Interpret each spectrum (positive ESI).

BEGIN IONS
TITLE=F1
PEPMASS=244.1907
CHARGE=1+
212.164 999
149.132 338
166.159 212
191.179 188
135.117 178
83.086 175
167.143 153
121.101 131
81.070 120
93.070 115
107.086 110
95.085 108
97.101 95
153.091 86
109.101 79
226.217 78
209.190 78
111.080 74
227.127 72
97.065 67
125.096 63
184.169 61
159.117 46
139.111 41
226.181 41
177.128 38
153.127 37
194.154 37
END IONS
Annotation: The ion is C13H26NO3+. Likely class: Fatty Acyls. Retention time: 8.4 min.
Peaks: m/z 81.070 C6H9+ (loss of C7H17NO3) | m/z 83.086 C6H11+ (loss of C7H15NO3) | m/z 93.070 C7H9+ (loss of C6H17NO3) | m/z 95.085 C7H11+ (loss of C6H15NO3) | m/z 97.065 C6H9O+ (loss of C7H17NO2) | m/z 97.101 C7H13+ (loss of C6H13NO3) | m/z 107.086 C8H11+ (loss of C5H15NO3) | m/z 109.101 C8H13+ (loss of C5H13NO3) | m/z 111.080 C7H11O+ (loss of C6H15NO2) | m/z 121.101 C9H13+ (loss of C4H13NO3) | m/z 125.096 C8H13O+ (loss of C5H13NO2) | m/z 135.117 C10H15+ (loss of C3H11NO3) | m/z 139.111 C9H15O+ (loss of C4H11NO2) | m/z 149.132 C11H17+ (loss of C2H9NO3) | m/z 159.117 C12H15+ (loss of CH11NO3) | m/z 166.159 C11H20N+ (loss of C2H6O3) | m/z 167.143 C11H19O+ (loss of C2H7NO2) | m/z 184.169 C11H22NO+ (loss of C2H4O2) | m/z 212.164 C12H22NO2+ (loss of CH4O) | m/z 226.181 C13H24NO2+ (loss of H2O)

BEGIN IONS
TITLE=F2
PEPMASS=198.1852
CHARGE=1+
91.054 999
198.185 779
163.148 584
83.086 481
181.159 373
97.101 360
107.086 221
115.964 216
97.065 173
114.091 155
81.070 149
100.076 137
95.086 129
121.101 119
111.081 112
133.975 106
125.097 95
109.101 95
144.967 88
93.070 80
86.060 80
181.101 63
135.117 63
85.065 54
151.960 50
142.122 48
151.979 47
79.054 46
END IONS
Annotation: The ion is C12H24NO+. Retention time: 9.1 min.
Peaks: m/z 79.054 C6H7+ (loss of C6H17NO) | m/z 81.070 C6H9+ (loss of C6H15NO) | m/z 83.086 C6H11+ (loss of C6H13NO) | m/z 85.065 C5H9O+ (loss of C7H15N) | m/z 86.060 C4H8NO+ (loss of C8H16) | m/z 91.054 C7H7+ (loss of C5H17NO) | m/z 93.070 C7H9+ (loss of C5H15NO) | m/z 95.086 C7H11+ (loss of C5H13NO) | m/z 97.065 C6H9O+ (loss of C6H15N) | m/z 97.101 C7H13+ (loss of C5H11NO) | m/z 100.076 C5H10NO+ (loss of C7H14) | m/z 107.086 C8H11+ (loss of C4H13NO) | m/z 109.101 C8H13+ (loss of C4H11NO) | m/z 111.081 C7H11O+ (loss of C5H13N) | m/z 114.091 C6H12NO+ (loss of C6H12) | m/z 121.101 C9H13+ (loss of C3H11NO) | m/z 125.097 C8H13O+ (loss of C4H11N) | m/z 135.117 C10H15+ (loss of C2H9NO) | m/z 142.122 C8H16NO+ (loss of C4H8) | m/z 163.148 C12H19+ (loss of H2O + NH3) | m/z 181.159 C12H21O+ (loss of NH3) | m/z 198.185 precursor

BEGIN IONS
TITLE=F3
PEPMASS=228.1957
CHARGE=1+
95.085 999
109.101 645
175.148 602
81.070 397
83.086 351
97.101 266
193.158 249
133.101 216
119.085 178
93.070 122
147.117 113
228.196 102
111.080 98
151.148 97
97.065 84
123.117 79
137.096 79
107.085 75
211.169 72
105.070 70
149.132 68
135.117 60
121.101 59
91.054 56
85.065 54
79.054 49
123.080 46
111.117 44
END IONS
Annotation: The ion is C13H26NO2+. Likely class: Fatty Acyls. Retention time: 9.4 min.
Peaks: m/z 79.054 C6H7+ (loss of C7H19NO2) | m/z 81.070 C6H9+ (loss of C7H17NO2) | m/z 83.086 C6H11+ (loss of C7H15NO2) | m/z 85.065 C5H9O+ (loss of C8H17NO) | m/z 91.054 C7H7+ (loss of C6H19NO2) | m/z 93.070 C7H9+ (loss of C6H17NO2) | m/z 95.085 C7H11+ (loss of C6H15NO2) | m/z 97.065 C6H9O+ (loss of C7H17NO) | m/z 97.101 C7H13+ (loss of C6H13NO2) | m/z 105.070 C8H9+ (loss of C5H17NO2) | m/z 107.085 C8H11+ (loss of C5H15NO2) | m/z 109.101 C8H13+ (loss of C5H13NO2) | m/z 111.080 C7H11O+ (loss of C6H15NO) | m/z 111.117 C8H15+ (loss of C5H11NO2) | m/z 119.085 C9H11+ (loss of C4H15NO2) | m/z 121.101 C9H13+ (loss of C4H13NO2) | m/z 123.080 C8H11O+ (loss of C5H15NO) | m/z 123.117 C9H15+ (loss of C4H11NO2) | m/z 133.101 C10H13+ (loss of C3H13NO2) | m/z 135.117 C10H15+ (loss of C3H11NO2) | m/z 147.117 C11H15+ (loss of C2H11NO2) | m/z 149.132 C11H17+ (loss of C2H9NO2) | m/z 151.148 C11H19+ (loss of C2H7NO2) | m/z 175.148 C13H19+ (loss of 2 H2O + NH3) | m/z 193.158 C13H21O+ (loss of H2O + NH3) | m/z 211.169 C13H23O2+ (loss of NH3) | m/z 228.196 precursor

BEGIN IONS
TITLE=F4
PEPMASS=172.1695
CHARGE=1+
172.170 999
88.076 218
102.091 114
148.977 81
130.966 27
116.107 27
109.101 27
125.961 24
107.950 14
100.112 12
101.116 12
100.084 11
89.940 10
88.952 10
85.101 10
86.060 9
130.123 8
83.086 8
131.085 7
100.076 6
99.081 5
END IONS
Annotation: Likely formula C10H21NO ([M+H]+, ion C10H22NO+). Retention time: 9.1 min.
Peaks: m/z 85.101 C6H13+ (loss of C4H9NO) | m/z 86.060 C4H8NO+ (loss of C6H14) | m/z 88.076 C4H10NO+ (loss of C6H12) | m/z 100.112 C6H14N+ (loss of C4H8O) | m/z 102.091 C5H12NO+ (loss of C5H10) | m/z 109.101 C8H13+ (loss of C2H9NO) | m/z 116.107 C6H14NO+ (loss of C4H8) | m/z 172.170 precursor
Structure candidates for C10H21NO [M+H]+, most likely first: Decanamide, CCCCCCCCCC(N)=O (0.12) | N,N-Dimethyloctanamide, CCCCCCCC(=O)N(C)C (0.07) | other (0.81)

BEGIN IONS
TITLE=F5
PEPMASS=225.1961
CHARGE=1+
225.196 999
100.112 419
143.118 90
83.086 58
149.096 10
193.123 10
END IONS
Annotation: [M+H]+ of C13H24N2O: Dicyclohexylurea, O=C(NC1CCCCC1)NC1CCCCC1. Likely class: Organic carbonic acids and derivatives. Retention time: 8.5 min.
Peaks: m/z 83.086 C6H11+ (*C1CCCCC1) | m/z 100.112 C6H14N+ (*NC1CCCCC1) | m/z 143.118 C7H15N2O+ (*NC(=O)NC1CCCCC1) | m/z 225.196 precursor
Structure candidates for C13H24N2O [M+H]+, most likely first: Dicyclohexylurea, O=C(NC1CCCCC1)NC1CCCCC1 (0.97) | other (0.03)

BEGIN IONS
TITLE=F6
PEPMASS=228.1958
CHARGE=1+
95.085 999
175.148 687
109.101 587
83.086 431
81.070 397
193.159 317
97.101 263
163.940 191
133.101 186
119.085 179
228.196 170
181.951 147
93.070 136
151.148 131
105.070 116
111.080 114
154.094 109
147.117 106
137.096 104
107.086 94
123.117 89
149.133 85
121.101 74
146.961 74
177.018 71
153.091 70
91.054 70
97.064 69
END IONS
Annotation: The ion is C13H26NO2+. Likely class: Fatty Acyls. Retention time: 8.4 min.
Peaks: m/z 81.070 C6H9+ (loss of C7H17NO2) | m/z 83.086 C6H11+ (loss of C7H15NO2) | m/z 91.054 C7H7+ (loss of C6H19NO2) | m/z 93.070 C7H9+ (loss of C6H17NO2) | m/z 95.085 C7H11+ (loss of C6H15NO2) | m/z 97.064 C6H9O+ (loss of C7H17NO) | m/z 97.101 C7H13+ (loss of C6H13NO2) | m/z 105.070 C8H9+ (loss of C5H17NO2) | m/z 107.086 C8H11+ (loss of C5H15NO2) | m/z 109.101 C8H13+ (loss of C5H13NO2) | m/z 111.080 C7H11O+ (loss of C6H15NO) | m/z 119.085 C9H11+ (loss of C4H15NO2) | m/z 121.101 C9H13+ (loss of C4H13NO2) | m/z 123.117 C9H15+ (loss of C4H11NO2) | m/z 133.101 C10H13+ (loss of C3H13NO2) | m/z 147.117 C11H15+ (loss of C2H11NO2) | m/z 149.133 C11H17+ (loss of C2H9NO2) | m/z 151.148 C11H19+ (loss of C2H7NO2) | m/z 175.148 C13H19+ (loss of 2 H2O + NH3) | m/z 193.159 C13H21O+ (loss of H2O + NH3) | m/z 228.196 precursor

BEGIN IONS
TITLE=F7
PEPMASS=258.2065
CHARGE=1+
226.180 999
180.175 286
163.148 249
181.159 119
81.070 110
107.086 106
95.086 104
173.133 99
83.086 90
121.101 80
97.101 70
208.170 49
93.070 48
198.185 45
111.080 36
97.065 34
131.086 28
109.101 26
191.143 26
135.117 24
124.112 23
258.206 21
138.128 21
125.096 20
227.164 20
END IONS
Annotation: The ion is C14H28NO3+. Likely class: Fatty Acyls. Retention time: 9.1 min.
Peaks: m/z 81.070 C6H9+ (loss of C8H19NO3) | m/z 83.086 C6H11+ (loss of C8H17NO3) | m/z 93.070 C7H9+ (loss of C7H19NO3) | m/z 95.086 C7H11+ (loss of C7H17NO3) | m/z 97.101 C7H13+ (loss of C7H15NO3) | m/z 107.086 C8H11+ (loss of C6H17NO3) | m/z 121.101 C9H13+ (loss of C5H15NO3) | m/z 163.148 C12H19+ (loss of C2H9NO3) | m/z 173.133 C13H17+ (loss of CH11NO3) | m/z 180.175 C12H22N+ (loss of C2H6O3) | m/z 181.159 C12H21O+ (loss of C2H7NO2) | m/z 198.185 C12H24NO+ (loss of C2H4O2) | m/z 208.170 C13H22NO+ (loss of CH6O2) | m/z 226.180 C13H24NO2+ (loss of CH4O) | m/z 258.206 precursor

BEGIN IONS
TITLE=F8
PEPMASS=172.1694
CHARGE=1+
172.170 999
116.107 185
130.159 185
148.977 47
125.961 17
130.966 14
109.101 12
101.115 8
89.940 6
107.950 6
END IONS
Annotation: Likely formula C10H21NO ([M+H]+, ion C10H22NO+). Likely class: Carboxylic acids and derivatives. Retention time: 8.5 min.
Peaks: m/z 109.101 C8H13+ (loss of C2H9NO) | m/z 116.107 C6H14NO+ (loss of C4H8) | m/z 130.159 C8H20N+ (loss of C2H2O) | m/z 172.170 precursor
Structure candidates for C10H21NO [M+H]+, most likely first: N,N-Dibutylacetamide, CCCCN(CCCC)C(C)=O (0.17) | other (0.83)

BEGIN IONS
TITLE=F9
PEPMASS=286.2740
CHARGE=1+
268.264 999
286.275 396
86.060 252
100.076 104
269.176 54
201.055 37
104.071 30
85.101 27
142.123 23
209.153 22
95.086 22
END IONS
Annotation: Likely formula C17H35NO2 ([M+H]+, ion C17H36NO2+). Retention time: 9.4 min.
Peaks: m/z 86.060 C4H8NO+ | m/z 100.076 C5H10NO+ (loss of C12H26O) | m/z 268.264 C17H34NO+ (loss of H2O) | m/z 286.275 precursor

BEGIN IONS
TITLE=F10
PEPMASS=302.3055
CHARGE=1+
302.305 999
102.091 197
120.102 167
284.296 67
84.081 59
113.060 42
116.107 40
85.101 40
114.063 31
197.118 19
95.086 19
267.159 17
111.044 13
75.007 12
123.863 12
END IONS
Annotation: The ion is C18H40NO2+. Retention time: 9.3 min.
Peaks: m/z 85.101 C6H13+ | m/z 95.086 C7H11+ | m/z 284.296 C18H38NO+ (loss of H2O) | m/z 302.305 precursor

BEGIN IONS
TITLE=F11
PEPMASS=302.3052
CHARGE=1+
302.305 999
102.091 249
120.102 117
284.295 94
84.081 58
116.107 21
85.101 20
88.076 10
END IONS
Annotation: The ion is C18H40NO2+. Retention time: 9.5 min.
Peaks: m/z 85.101 C6H13+ | m/z 284.295 C18H38NO+ (loss of H2O) | m/z 302.305 precursor

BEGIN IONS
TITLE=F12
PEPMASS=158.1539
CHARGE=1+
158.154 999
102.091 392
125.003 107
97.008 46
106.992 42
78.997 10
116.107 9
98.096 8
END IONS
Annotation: The ion is C9H20NO+. Retention time: 8.3 min.
Peaks: m/z 102.091 C5H12NO+ (loss of C4H8) | m/z 158.154 precursor

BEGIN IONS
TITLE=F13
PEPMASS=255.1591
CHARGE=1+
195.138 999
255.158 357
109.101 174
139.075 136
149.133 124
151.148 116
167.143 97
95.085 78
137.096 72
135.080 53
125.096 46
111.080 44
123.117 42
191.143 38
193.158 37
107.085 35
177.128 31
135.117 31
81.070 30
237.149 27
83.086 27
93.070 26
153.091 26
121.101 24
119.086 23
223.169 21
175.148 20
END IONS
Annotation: The ion is C14H23O4+. Retention time: 8.5 min.
Peaks: m/z 95.085 C7H11+ (loss of C7H12O4) | m/z 109.101 C8H13+ (loss of C6H10O4) | m/z 111.080 C7H11O+ (loss of C7H12O3) | m/z 123.117 C9H15+ (loss of C5H8O4) | m/z 125.096 C8H13O+ (loss of C6H10O3) | m/z 135.080 C9H11O+ (loss of C5H12O3) | m/z 137.096 C9H13O+ (loss of C5H10O3) | m/z 139.075 C8H11O2+ (loss of C6H12O2) | m/z 149.133 C11H17+ (loss of C3H6O4) | m/z 151.148 C11H19+ (loss of C3H4O4) | m/z 167.143 C11H19O+ (loss of C3H4O3) | m/z 195.138 C12H19O2+ (loss of C2H4O2) | m/z 255.158 precursor

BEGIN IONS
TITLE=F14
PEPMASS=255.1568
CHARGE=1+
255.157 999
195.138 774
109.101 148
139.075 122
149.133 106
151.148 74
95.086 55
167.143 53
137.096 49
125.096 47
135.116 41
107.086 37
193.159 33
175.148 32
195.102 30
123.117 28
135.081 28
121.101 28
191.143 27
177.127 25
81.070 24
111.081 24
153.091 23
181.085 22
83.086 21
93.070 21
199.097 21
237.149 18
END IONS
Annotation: Ion formula probably C12H24NaO4+. Retention time: 8.6 min.
Peaks: m/z 95.086 C7H11+ (loss of C5H13NaO4) | m/z 107.086 C8H11+ (loss of C4H13NaO4) | m/z 109.101 C8H13+ (loss of C4H11NaO4) | m/z 125.096 C8H13O+ (loss of C4H11NaO3) | m/z 135.116 C10H15+ (loss of C2H9NaO4) | m/z 137.096 C9H13O+ (loss of C3H11NaO3) | m/z 139.075 C8H11O2+ (loss of C4H13NaO2) | m/z 149.133 C11H17+ (loss of CH7NaO4) | m/z 151.148 C11H19+ (loss of CH5NaO4) | m/z 167.143 C11H19O+ (loss of CH5NaO3) | m/z 195.138 C12H19O2+ (loss of H5NaO2) | m/z 255.157 precursor

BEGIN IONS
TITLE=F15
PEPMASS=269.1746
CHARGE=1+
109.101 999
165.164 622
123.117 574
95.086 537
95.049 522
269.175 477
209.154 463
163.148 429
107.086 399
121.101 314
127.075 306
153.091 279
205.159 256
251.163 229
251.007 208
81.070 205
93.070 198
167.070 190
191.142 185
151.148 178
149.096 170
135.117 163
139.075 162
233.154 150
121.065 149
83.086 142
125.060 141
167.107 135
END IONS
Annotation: The ion is C15H25O4+. Retention time: 9.4 min.
Peaks: m/z 81.070 C6H9+ (loss of C9H16O4) | m/z 83.086 C6H11+ (loss of C9H14O4) | m/z 93.070 C7H9+ (loss of C8H16O4) | m/z 95.049 C6H7O+ (loss of C9H18O3) | m/z 95.086 C7H11+ (loss of C8H14O4) | m/z 107.086 C8H11+ (loss of C7H14O4) | m/z 109.101 C8H13+ (loss of C7H12O4) | m/z 121.065 C8H9O+ (loss of C7H16O3) | m/z 121.101 C9H13+ (loss of C6H12O4) | m/z 123.117 C9H15+ (loss of C6H10O4) | m/z 125.060 C7H9O2+ (loss of C8H16O2) | m/z 127.075 C7H11O2+ (loss of C8H14O2) | m/z 135.117 C10H15+ (loss of C5H10O4) | m/z 139.075 C8H11O2+ (loss of C7H14O2) | m/z 149.096 C10H13O+ (loss of C5H12O3) | m/z 151.148 C11H19+ (loss of C4H6O4) | m/z 153.091 C9H13O2+ (loss of C6H12O2) | m/z 163.148 C12H19+ (loss of C3H6O4) | m/z 165.164 C12H21+ (loss of C3H4O4) | m/z 167.070 C9H11O3+ (loss of C6H14O) | m/z 167.107 C10H15O2+ (loss of C5H10O2) | m/z 191.142 C13H19O+ (loss of C2H6O3) | m/z 205.159 C14H21O+ (loss of CH2O2 + H2O) | m/z 209.154 C13H21O2+ (loss of C2H4O2) | m/z 233.154 C15H21O2+ (loss of 2 H2O) | m/z 269.175 precursor

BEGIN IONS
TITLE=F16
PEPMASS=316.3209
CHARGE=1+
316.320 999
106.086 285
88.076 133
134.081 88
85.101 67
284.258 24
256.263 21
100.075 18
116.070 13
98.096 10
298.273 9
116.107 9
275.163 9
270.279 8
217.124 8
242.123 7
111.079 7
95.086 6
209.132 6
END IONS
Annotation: The ion is C19H42NO2+. Retention time: 9.6 min.
Peaks: m/z 85.101 C6H13+ | m/z 256.263 C16H34NO+ (loss of C3H8O) | m/z 316.320 precursor

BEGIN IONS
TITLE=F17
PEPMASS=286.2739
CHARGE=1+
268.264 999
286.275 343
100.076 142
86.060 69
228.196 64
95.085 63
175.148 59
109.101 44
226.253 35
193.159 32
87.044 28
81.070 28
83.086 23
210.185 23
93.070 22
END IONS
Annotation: Likely formula C17H35NO2 ([M+H]+, ion C17H36NO2+). Retention time: 9.6 min.
Peaks: m/z 86.060 C4H8NO+ | m/z 95.085 C7H11+ (loss of C10H25NO2) | m/z 100.076 C5H10NO+ (loss of C12H26O) | m/z 109.101 C8H13+ (loss of C9H23NO2) | m/z 228.196 C13H26NO2+ (loss of C4H10) | m/z 268.264 C17H34NO+ (loss of H2O) | m/z 286.275 precursor

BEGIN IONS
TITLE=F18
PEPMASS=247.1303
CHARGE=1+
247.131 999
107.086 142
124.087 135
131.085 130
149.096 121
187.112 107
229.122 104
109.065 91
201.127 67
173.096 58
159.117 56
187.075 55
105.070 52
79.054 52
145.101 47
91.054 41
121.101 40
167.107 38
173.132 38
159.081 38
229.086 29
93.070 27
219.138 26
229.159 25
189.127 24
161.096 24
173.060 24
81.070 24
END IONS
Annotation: The ion is C13H20NaO3+. Another ion of the same compound would help confirm this. Retention time: 8.4 min.
Peaks: m/z 79.054 C6H7+ (loss of C7H13NaO3) | m/z 81.070 C6H9+ (loss of C7H11NaO3) | m/z 91.054 C7H7+ (loss of C6H13NaO3) | m/z 93.070 C7H9+ (loss of C6H11NaO3) | m/z 105.070 C8H9+ (loss of C5H11NaO3) | m/z 107.086 C8H11+ (loss of C5H9NaO3) | m/z 109.065 C7H9O+ (loss of C6H11NaO2) | m/z 121.101 C9H13+ (loss of C4H7NaO3) | m/z 131.085 C10H11+ (loss of C3H9NaO3) | m/z 145.101 C11H13+ (loss of C2H7NaO3) | m/z 149.096 C10H13O+ (loss of C3H7NaO2) | m/z 159.081 C11H11O+ (loss of C2H9NaO2) | m/z 159.117 C12H15+ (loss of CH5NaO3) | m/z 161.096 C11H13O+ (loss of C2H7NaO2) | m/z 167.107 C10H15O2+ (loss of C3H5NaO) | m/z 173.096 C12H13O+ (loss of CH7NaO2) | m/z 173.132 C13H17+ (loss of H3NaO3) | m/z 187.112 C13H15O+ (loss of H5NaO2) | m/z 189.127 C13H17O+ (loss of H3NaO2) | m/z 247.131 precursor

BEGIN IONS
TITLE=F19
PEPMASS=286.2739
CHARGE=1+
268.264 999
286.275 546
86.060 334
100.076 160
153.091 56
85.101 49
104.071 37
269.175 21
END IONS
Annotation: Likely formula C17H35NO2 ([M+H]+, ion C17H36NO2+). Retention time: 9.1 min.
Peaks: m/z 85.101 C6H13+ | m/z 86.060 C4H8NO+ | m/z 100.076 C5H10NO+ (loss of C12H26O) | m/z 268.264 C17H34NO+ (loss of H2O) | m/z 286.275 precursor

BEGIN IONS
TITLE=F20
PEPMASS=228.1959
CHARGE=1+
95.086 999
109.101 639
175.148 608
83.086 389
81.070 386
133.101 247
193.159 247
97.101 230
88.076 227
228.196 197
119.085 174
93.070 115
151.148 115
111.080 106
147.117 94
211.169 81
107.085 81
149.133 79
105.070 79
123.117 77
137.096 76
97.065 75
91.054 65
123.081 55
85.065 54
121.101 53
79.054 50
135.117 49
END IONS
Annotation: The ion is C13H26NO2+. Likely class: Fatty Acyls. Retention time: 9.5 min.
Peaks: m/z 79.054 C6H7+ (loss of C7H19NO2) | m/z 81.070 C6H9+ (loss of C7H17NO2) | m/z 83.086 C6H11+ (loss of C7H15NO2) | m/z 85.065 C5H9O+ (loss of C8H17NO) | m/z 88.076 C4H10NO+ (loss of C9H16O) | m/z 91.054 C7H7+ (loss of C6H19NO2) | m/z 93.070 C7H9+ (loss of C6H17NO2) | m/z 95.086 C7H11+ (loss of C6H15NO2) | m/z 97.065 C6H9O+ (loss of C7H17NO) | m/z 97.101 C7H13+ (loss of C6H13NO2) | m/z 105.070 C8H9+ (loss of C5H17NO2) | m/z 107.085 C8H11+ (loss of C5H15NO2) | m/z 109.101 C8H13+ (loss of C5H13NO2) | m/z 111.080 C7H11O+ (loss of C6H15NO) | m/z 119.085 C9H11+ (loss of C4H15NO2) | m/z 121.101 C9H13+ (loss of C4H13NO2) | m/z 123.081 C8H11O+ (loss of C5H15NO) | m/z 123.117 C9H15+ (loss of C4H11NO2) | m/z 133.101 C10H13+ (loss of C3H13NO2) | m/z 135.117 C10H15+ (loss of C3H11NO2) | m/z 147.117 C11H15+ (loss of C2H11NO2) | m/z 149.133 C11H17+ (loss of C2H9NO2) | m/z 151.148 C11H19+ (loss of C2H7NO2) | m/z 175.148 C13H19+ (loss of 2 H2O + NH3) | m/z 193.159 C13H21O+ (loss of H2O + NH3) | m/z 211.169 C13H23O2+ (loss of NH3) | m/z 228.196 precursor

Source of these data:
Source given for the study: environmental samples
Acquired on: Q Exactive
Preparation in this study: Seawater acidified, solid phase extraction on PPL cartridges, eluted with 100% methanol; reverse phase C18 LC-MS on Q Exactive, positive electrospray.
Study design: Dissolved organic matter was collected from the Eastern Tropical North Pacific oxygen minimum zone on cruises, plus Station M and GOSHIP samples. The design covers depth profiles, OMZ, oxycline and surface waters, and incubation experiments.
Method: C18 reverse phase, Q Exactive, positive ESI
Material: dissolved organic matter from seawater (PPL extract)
Extract: solid phase extraction (PPL), methanol
Study: Lab ETNP 2017 and 2018
Repository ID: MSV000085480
